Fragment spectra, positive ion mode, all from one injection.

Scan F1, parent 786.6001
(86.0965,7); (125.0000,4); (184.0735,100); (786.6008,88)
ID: The ion is C44H85NO8P+. Class: Glycerophospholipids. (p = 1.00).

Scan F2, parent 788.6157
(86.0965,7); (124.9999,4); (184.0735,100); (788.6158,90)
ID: [M+H]+ of PC 36:1, C44H86NO8P. (p = 0.96).

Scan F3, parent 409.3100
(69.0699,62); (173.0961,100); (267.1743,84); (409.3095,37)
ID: The ion is C28H41O2+. (p = 0.99).

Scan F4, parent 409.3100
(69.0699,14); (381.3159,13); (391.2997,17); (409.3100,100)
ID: The ion is C28H41O2+. Class: Steroids and steroid derivatives. (p = 0.98).

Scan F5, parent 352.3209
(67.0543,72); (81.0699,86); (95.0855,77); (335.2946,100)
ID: The ion is C22H42NO2+. (p = 0.99).

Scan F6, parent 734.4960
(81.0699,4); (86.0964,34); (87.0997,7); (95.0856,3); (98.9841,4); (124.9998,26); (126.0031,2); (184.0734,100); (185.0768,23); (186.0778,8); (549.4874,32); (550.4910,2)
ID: Level 3: PS 32:1 | C38H72NO10P | [M+H]+.

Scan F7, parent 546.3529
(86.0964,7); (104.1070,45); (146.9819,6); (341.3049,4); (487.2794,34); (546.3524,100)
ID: LPC 18:0, C26H54NO7P, [M+Na]+ (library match).

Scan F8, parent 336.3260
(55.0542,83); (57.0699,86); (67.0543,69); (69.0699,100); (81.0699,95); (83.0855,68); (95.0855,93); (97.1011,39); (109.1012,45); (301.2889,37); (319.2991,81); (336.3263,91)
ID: The ion is C22H42NO+. (p = 0.99).

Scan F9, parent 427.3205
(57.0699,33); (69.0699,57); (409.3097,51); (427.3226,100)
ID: The ion is C28H43O3+. (p = 0.97).

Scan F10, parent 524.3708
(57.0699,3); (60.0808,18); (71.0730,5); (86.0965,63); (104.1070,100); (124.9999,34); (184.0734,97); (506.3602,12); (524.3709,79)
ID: [M+H]+ of LPC 18:0, C26H54NO7P (rule-based lipid annotation).

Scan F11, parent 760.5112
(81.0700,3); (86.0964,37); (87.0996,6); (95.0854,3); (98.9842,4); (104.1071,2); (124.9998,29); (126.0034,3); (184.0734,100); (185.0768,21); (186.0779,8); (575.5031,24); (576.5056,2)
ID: [M+H]+ of PS 34:2, C40H74NO10P. (p = 0.94).

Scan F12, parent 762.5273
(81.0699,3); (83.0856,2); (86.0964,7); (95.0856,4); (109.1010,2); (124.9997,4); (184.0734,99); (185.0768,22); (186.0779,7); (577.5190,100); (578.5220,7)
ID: PS 34:1, C40H76NO10P, [M+H]+; phosphatidylserine by its class-specific fragments.

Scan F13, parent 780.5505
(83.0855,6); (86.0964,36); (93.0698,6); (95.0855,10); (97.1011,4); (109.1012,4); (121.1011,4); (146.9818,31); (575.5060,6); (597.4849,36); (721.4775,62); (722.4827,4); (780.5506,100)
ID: Ion C42H80NNaO8P+, likely [M+Na]+ of C42H80NO8P; structure open. Class: Glycerophospholipids. (p = 0.96).

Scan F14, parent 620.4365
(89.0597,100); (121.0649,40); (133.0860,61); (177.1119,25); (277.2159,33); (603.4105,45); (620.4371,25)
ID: The ion is C32H62NO10+. (p = 1.00).

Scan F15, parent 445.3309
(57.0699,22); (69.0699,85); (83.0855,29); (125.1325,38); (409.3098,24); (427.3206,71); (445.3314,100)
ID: The ion is C28H45O4+. (p = 1.00).

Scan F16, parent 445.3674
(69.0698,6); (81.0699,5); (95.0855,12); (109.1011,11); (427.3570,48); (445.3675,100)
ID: The ion is C29H49O3+. (p = 0.99).

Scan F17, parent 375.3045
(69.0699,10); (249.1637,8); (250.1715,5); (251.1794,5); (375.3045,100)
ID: The ion is C28H39+. (p = 0.99).

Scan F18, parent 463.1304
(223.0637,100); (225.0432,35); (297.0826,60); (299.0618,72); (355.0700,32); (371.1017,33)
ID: The ion is C23H22F3N2O3S+. (p = 0.93).
